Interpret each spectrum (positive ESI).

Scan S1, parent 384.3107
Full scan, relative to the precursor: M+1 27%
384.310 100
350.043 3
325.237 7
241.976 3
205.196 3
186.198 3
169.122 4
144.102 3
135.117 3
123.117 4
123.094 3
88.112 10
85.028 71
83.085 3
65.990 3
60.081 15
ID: acylcarnitine; CAR 15:1; C22H41NO4; [M+H]+. The chain is known only by its carbons and double bonds. Observed at 106 s. Collision energy 30.
Peak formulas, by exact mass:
  384.310 C22H42NO4+ (precursor)
  325.237 C19H33O4+ (loss of C3H9N)
  205.196 C15H25+ (loss of C7H17NO4)
  169.122 C10H17O2+
  144.102 C7H14NO2+
  135.117 C10H15+
  123.117 C9H15+
  88.112 C5H14N+
  85.028 C4H5O2+
  83.085 C6H11+
  60.081 C3H10N+

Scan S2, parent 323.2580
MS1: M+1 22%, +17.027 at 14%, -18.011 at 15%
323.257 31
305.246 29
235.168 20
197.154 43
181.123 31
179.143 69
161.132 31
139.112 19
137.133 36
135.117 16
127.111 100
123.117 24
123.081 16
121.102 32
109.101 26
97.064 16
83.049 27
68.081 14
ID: Composition C20H35O3+; not identified further. Observed at 108 s. Collision energy 30.
Peak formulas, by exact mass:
  323.257 C20H35O3+ (precursor)
  305.246 C20H33O2+ (loss of H2O)
  235.168 C15H23O2+ (loss of C5H12O)
  197.154 C12H21O2+ (loss of C8H14O)
  181.123 C11H17O2+ (loss of C9H18O)
  179.143 C12H19O+ (loss of C8H16O2)
  161.132 C12H17+ (loss of C8H18O3)
  139.112 C9H15O+ (loss of C11H20O2)
  137.133 C10H17+ (loss of C10H18O3)
  135.117 C10H15+ (loss of C10H20O3)
  127.111 C8H15O+ (loss of C12H20O2)
  123.117 C9H15+
  123.081 C8H11O+
  121.102 C9H13+
  109.101 C8H13+
  97.064 C6H9O+
  83.049 C5H7O+

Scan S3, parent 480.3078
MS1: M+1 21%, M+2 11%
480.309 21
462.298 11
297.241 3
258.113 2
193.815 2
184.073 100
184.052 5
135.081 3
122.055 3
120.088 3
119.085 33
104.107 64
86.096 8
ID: [M+H]+ of LPC 15:1, C23H46NO7P (rule-based lipid annotation). Double-bond position and branching are not determined. Observed at 108 s. Collision energy 30.
Peak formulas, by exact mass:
  480.309 C23H47NO7P+ (precursor)
  462.298 C23H45NO6P+ (loss of H2O)
  184.073 C5H15NO4P+
  119.085 C9H11+
  104.107 C5H14NO+
  86.096 C5H12N+

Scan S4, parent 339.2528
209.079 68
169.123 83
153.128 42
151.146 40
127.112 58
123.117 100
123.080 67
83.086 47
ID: Composition C20H35O4+; not identified further. Observed at 108 s. Collision energy 30.
Peak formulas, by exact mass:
  169.123 C10H17O2+ (loss of C10H18O2)
  153.128 C10H17O+ (loss of C10H18O3)
  127.112 C8H15O+
  123.117 C9H15+
  123.080 C8H11O+
  83.086 C6H11+
Possible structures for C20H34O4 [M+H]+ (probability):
  3-(3,7-dimethyloct-6-enoyloxy)-3,7-dimethyloct-6-enoic acid, CC(C)=CCCC(C)CC(=O)OC(C)(CCC=C(C)C)CC(=O)O 0.06
  dec-9-enoyl dec-9-eneperoxoate, C=CCCCCCCCC(=O)OOC(=O)CCCCCCCC=C 0.04
  CC(C)=CCCC(C)CC(=O)OCCC(C)CCC=C(C)C(=O)O (in silico) 0.03
  other 0.87

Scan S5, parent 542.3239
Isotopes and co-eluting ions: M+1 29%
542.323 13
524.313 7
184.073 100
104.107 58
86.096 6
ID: lysophosphatidylcholine; LPC 20:5; C28H48NO7P; [M+H]+. Double-bond position and branching are not determined. Observed at 109 s. Collision energy 30.
Peak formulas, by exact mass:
  542.323 C28H49NO7P+ (precursor)
  524.313 C28H47NO6P+ (loss of H2O)
  184.073 C5H15NO4P+
  104.107 C5H14NO+
  86.096 C5H12N+

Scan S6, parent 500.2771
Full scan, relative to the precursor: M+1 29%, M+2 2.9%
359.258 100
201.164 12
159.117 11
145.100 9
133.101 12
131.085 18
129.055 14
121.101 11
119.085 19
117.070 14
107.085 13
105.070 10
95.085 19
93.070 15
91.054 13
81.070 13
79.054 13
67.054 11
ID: [M+H]+ of LPE 20:5, C25H42NO7P (rule-based lipid annotation). Double-bond position and branching are not determined. Observed at 109 s. Collision energy 30.
Peak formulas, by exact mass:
  359.258 C23H35O3+ (loss of C2H8NO4P)
  201.164 C15H21+
  159.117 C12H15+
  145.100 C11H13+
  133.101 C10H13+
  131.085 C10H11+
  129.055 C6H9O3+
  121.101 C9H13+
  119.085 C9H11+
  117.070 C9H9+
  107.085 C8H11+
  105.070 C8H9+
  95.085 C7H11+
  93.070 C7H9+
  91.054 C7H7+
  81.070 C6H9+
  79.054 C6H7+
  67.054 C5H7+

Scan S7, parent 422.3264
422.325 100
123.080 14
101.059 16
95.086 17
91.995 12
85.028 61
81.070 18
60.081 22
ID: Composition C25H44NO4+; not identified further. Likely class: Fatty Acyls. Observed at 111 s. Collision energy 30.
Peak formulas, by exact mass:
  422.325 C25H44NO4+ (precursor)
  123.080 C8H11O+
  101.059 C5H9O2+
  95.086 C7H11+
  85.028 C4H5O2+
  81.070 C6H9+
  60.081 C3H10N+

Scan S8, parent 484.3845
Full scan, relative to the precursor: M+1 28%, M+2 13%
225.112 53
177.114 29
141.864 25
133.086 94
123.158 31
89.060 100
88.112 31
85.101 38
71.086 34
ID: Composition C24H54NO8+; not identified further. Likely class: Organooxygen compounds. Observed at 111 s. Collision energy 30.
Peak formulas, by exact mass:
  225.112 C12H17O4+
  177.114 C11H15NO+•
  133.086 C6H13O3+
  89.060 C4H9O2+
  85.101 C6H13+
  71.086 C5H11+

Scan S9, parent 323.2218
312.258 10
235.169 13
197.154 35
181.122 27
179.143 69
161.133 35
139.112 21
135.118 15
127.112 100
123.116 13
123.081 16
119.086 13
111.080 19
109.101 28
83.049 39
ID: Composition C19H31O4+; not identified further. Observed at 111 s. Collision energy 30.
Peak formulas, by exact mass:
  235.169 C15H23O2+ (loss of C4H8O2)
  197.154 C12H21O2+ (loss of C7H10O2)
  181.122 C11H17O2+ (loss of C8H14O2)
  179.143 C12H19O+ (loss of C7H12O3)
  161.133 C12H17+ (loss of C7H14O4)
  139.112 C9H15O+ (loss of C10H16O3)
  127.112 C8H15O+ (loss of C11H16O3)
  123.116 C9H15+
  123.081 C8H11O+
  119.086 C9H11+
  111.080 C7H11O+
  109.101 C8H13+
  83.049 C5H7O+

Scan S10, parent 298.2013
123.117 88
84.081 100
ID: Composition C16H28NO4+; not identified further. Observed at 112 s. Collision energy 30.
Peak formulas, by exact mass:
  123.117 C9H15+ (loss of C7H13NO4)
  84.081 C5H10N+

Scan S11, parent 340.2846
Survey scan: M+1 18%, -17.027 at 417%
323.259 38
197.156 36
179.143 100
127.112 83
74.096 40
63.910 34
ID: Composition C20H38NO3+; not identified further. Observed at 113 s. Collision energy 30.
Peak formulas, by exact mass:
  179.143 C12H19O+ (loss of C8H19NO2)
  127.112 C8H15O+

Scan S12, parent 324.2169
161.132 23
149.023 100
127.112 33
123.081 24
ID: Composition C18H30NO4+; not identified further. Likely class: Benzene and substituted derivatives. Observed at 114 s. Collision energy 30.
Peak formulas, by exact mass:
  161.132 C12H17+ (loss of C6H13NO4)
  149.023 C8H5O3+ (loss of C10H25NO)
  127.112 C8H15O+ (loss of C10H15NO3)
  123.081 C8H11O+

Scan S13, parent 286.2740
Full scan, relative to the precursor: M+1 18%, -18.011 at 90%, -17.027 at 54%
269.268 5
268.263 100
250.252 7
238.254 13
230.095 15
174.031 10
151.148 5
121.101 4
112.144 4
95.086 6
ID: C17H36NO2+; most likely C17H35NO2 as [M+H]+. No structure assigned. Likely class: Organooxygen compounds. Observed at 116 s. Collision energy 30.
Peak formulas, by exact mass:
  268.263 C17H34NO+ (loss of H2O)
  250.252 C17H32N+ (loss of 2 H2O)
  151.148 C11H19+ (loss of C6H17NO2)
  121.101 C9H13+ (loss of C8H23NO2)
  95.086 C7H11+ (loss of C10H25NO2)

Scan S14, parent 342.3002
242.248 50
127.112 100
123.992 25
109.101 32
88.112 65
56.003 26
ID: Composition C20H40NO3+; not identified further. Observed at 116 s. Collision energy 30.
Peak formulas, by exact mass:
  242.248 C15H32NO+ (loss of C5H8O2)
  127.112 C8H15O+
  109.101 C8H13+
  88.112 C5H14N+

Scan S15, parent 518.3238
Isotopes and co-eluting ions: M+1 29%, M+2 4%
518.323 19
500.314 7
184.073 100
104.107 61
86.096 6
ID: lysophosphatidylcholine; LPC 18:3; C26H48NO7P; [M+H]+. Double-bond position and branching are not determined. Observed at 117 s. Collision energy 30.
Peak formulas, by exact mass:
  518.323 C26H49NO7P+ (precursor)
  500.314 C26H47NO6P+ (loss of H2O)
  184.073 C5H15NO4P+
  104.107 C5H14NO+
  86.096 C5H12N+

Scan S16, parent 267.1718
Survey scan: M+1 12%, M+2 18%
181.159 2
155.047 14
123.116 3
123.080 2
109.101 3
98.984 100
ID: Best structure, with high confidence: Tributyl phosphate, CCCCOP(=O)(OCCCC)OCCCC (C12H27O4P, [M+H]+). Likely class: Organic phosphoric acids and derivatives. Observed at 118 s. Collision energy 30.
Peak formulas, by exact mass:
  155.047 C4H12O4P+ (loss of C8H16)
  98.984 H4O4P+ (loss of C12H24)
Possible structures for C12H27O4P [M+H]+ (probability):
  Tributyl phosphate, CCCCOP(=O)(OCCCC)OCCCC 0.90
  other 0.10

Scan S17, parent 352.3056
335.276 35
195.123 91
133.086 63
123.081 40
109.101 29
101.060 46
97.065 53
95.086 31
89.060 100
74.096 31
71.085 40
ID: Composition C18H42NO5+; not identified further. Observed at 118 s. Collision energy 30.
Peak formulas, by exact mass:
  195.123 C8H19O5+ (loss of C10H23N)
  123.081 C8H11O+
  109.101 C8H13+
  101.060 C5H9O2+
  97.065 C6H9O+
  95.086 C7H11+
  71.085 C5H11+

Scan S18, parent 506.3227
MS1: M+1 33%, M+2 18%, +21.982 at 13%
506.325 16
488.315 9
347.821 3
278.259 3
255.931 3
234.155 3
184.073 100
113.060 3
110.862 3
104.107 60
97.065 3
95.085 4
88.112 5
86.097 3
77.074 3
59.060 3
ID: Fragments are those of a lysophosphatidylcholine. Mass fits LPC 17:2, C25H48NO7P, as [M+H]+. The chain is known only by its carbons and double bonds. Observed at 119 s. Collision energy 30.
Peak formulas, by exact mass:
  506.325 C25H49NO7P+ (precursor)
  184.073 C5H15NO4P+
  104.107 C5H14NO+
  88.112 C5H14N+

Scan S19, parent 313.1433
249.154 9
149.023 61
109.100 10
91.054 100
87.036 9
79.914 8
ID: Benzyl butyl phthalate, CCCCOC(=O)c1ccccc1C(=O)OCc1ccccc1 or a close isomer (C19H20O4, [M+H]+). Likely class: Benzene and substituted derivatives. Observed at 119 s. Collision energy 30.
Peak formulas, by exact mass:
  149.023 C8H5O3+ (loss of C11H16O)
  109.100 C8H13+
  91.054 C7H7+
Possible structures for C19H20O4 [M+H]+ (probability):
  Benzyl butyl phthalate, CCCCOC(=O)c1ccccc1C(=O)OCc1ccccc1 0.92
  other 0.08

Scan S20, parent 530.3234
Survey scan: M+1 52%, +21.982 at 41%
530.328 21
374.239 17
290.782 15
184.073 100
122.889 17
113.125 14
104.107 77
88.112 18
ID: [M+H]+ of LPC 19:4, C27H48NO7P (rule-based lipid annotation). The chain is known only by its carbons and double bonds. Observed at 119 s. Collision energy 30.
Peak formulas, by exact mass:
  530.328 C27H49NO7P+ (precursor)
  184.073 C5H15NO4P+
  104.107 C5H14NO+
  88.112 C5H14N+

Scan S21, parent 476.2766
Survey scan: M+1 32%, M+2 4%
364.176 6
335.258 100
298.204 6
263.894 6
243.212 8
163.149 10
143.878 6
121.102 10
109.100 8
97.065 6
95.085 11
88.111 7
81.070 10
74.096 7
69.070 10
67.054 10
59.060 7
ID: Fragments are those of a lysophosphatidylethanolamine. Mass fits LPE 18:3, C23H42NO7P, as [M+H]+. Observed at 120 s. Collision energy 30.
Peak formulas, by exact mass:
  335.258 C21H35O3+ (loss of C2H8NO4P)
  163.149 C12H19+
  121.102 C9H13+
  109.100 C8H13+
  97.065 C6H9O+
  95.085 C7H11+
  88.111 C5H14N+
  81.070 C6H9+
  74.096 C4H12N+
  69.070 C5H9+
  67.054 C5H7+

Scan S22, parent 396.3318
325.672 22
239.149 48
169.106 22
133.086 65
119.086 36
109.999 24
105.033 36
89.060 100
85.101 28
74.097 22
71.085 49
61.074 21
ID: Composition C20H46NO6+; not identified further. Likely class: Organooxygen compounds. Observed at 120 s. Collision energy 30.
Peak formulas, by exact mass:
  239.149 C10H23O6+ (loss of C10H23N)
  133.086 C6H13O3+
  119.086 C9H11+
  105.033 C7H5O+
  89.060 C4H9O2+
  85.101 C6H13+
  71.085 C5H11+

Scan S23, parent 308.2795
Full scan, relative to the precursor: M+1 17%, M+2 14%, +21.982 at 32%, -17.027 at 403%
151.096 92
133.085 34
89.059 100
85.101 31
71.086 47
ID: C16H38NO4+; most likely C16H34O4 as [M+NH4]+. No structure assigned. Likely class: Organooxygen compounds. Observed at 122 s. Collision energy 30.
Peak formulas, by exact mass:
  151.096 C6H15O4+ (loss of C10H23N)
  85.101 C6H13+
  71.086 C5H11+
Possible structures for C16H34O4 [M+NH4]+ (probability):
  2-[2-(2-decoxyethoxy)ethoxy]ethanol, CCCCCCCCCCOCCOCCOCCO 0.17
  2-[2-(2-decan-2-yloxyethoxy)ethoxy]ethanol, CCCCCCCCC(C)OCCOCCOCCO 0.13
  2-[2-(2-decan-3-yloxyethoxy)ethoxy]ethanol, CCCCCCCC(CC)OCCOCCOCCO 0.04
  other 0.66

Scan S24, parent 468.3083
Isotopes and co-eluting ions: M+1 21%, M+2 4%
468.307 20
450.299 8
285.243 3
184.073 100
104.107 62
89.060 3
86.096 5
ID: Fragments are those of a lysophosphatidylcholine. Mass fits LPC 14:0, C22H46NO7P, as [M+H]+. The spectrum gives chain length, not branching or attachment site. Observed at 123 s. Collision energy 30.
Peak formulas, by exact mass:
  468.307 C22H47NO7P+ (precursor)
  184.073 C5H15NO4P+
  104.107 C5H14NO+
  86.096 C5H12N+

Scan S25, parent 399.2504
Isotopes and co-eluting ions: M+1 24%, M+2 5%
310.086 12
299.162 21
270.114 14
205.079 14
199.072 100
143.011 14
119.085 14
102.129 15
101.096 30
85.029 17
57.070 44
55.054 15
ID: Best structure, with high confidence: Tri(butoxyethyl)phosphate, CCCCOCCOP(=O)(OCCOCCCC)OCCOCCCC (C18H39O7P, [M+H]+). Likely class: Organic phosphoric acids and derivatives. Observed at 127 s. Collision energy 30.
Peak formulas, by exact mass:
  299.162 C12H28O6P+ (piece *OP(=O)(OCCOCCCC)OCCOCCCC)
  199.072 C6H16O5P+
  143.011 C2H8O5P+
  119.085 C9H11+
  101.096 C6H13O+ (piece *CCOCCCC)
  85.029 C4H5O2+
  57.070 C4H9+ (piece *CCCC)
  55.054 C4H7+
Possible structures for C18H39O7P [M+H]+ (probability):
  Tri(butoxyethyl)phosphate, CCCCOCCOP(=O)(OCCOCCCC)OCCOCCCC 0.92
  other 0.08

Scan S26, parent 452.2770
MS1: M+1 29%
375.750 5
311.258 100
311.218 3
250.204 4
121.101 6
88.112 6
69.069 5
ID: lysophosphatidylethanolamine; LPE 16:1; C21H42NO7P; [M+H]+. The chain is known only by its carbons and double bonds. Observed at 129 s. Collision energy 30.
Peak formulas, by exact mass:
  311.258 C19H35O3+ (loss of C2H8NO4P)
  121.101 C9H13+
  88.112 C5H14N+
  69.069 C5H9+

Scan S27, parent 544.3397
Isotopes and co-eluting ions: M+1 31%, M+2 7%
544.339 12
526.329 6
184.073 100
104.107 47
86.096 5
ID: Fragments are those of a lysophosphatidylcholine. Mass fits LPC 20:4, C28H50NO7P, as [M+H]+. The chain is known only by its carbons and double bonds. Observed at 130 s. Collision energy 30.
Peak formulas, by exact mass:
  544.339 C28H51NO7P+ (precursor)
  526.329 C28H49NO6P+ (loss of H2O)
  184.073 C5H15NO4P+
  104.107 C5H14NO+
  86.096 C5H12N+

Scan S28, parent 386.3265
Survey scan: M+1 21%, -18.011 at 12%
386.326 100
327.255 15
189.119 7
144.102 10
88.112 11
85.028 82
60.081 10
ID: Composition C22H44NO4+; not identified further. Likely class: Fatty Acyls. Observed at 131 s. Collision energy 30.
Peak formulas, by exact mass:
  386.326 C22H44NO4+ (precursor)
  144.102 C7H14NO2+
  88.112 C5H14N+
  85.028 C4H5O2+
  60.081 C3H10N+

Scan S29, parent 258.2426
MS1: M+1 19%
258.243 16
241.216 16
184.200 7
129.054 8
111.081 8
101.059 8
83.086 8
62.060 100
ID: N-acylethanolamine; NAE 13:0; C15H31NO2; [M+H]+. Observed at 132 s. Collision energy 30.
Peak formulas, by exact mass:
  258.243 C15H32NO2+ (precursor)
  241.216 C15H29O2+ (loss of NH3)
  111.081 C7H11O+ (loss of C8H21NO)
  101.059 C5H9O2+ (loss of C10H23N)
  83.086 C6H11+ (loss of C9H21NO2)
  62.060 C2H8NO+ (loss of C13H24O)

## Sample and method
Mass spectrometer: Thermo Orbitrap ID-X Tribrid
Run details: method: positive mode lipidomics, C18; run type: pooled QC; chromatography: Reversed phase; Thermo Accucore Vanquish C18+ UHPLC (100 x 2.1mm, 1.5um); material: Worms
Dataset: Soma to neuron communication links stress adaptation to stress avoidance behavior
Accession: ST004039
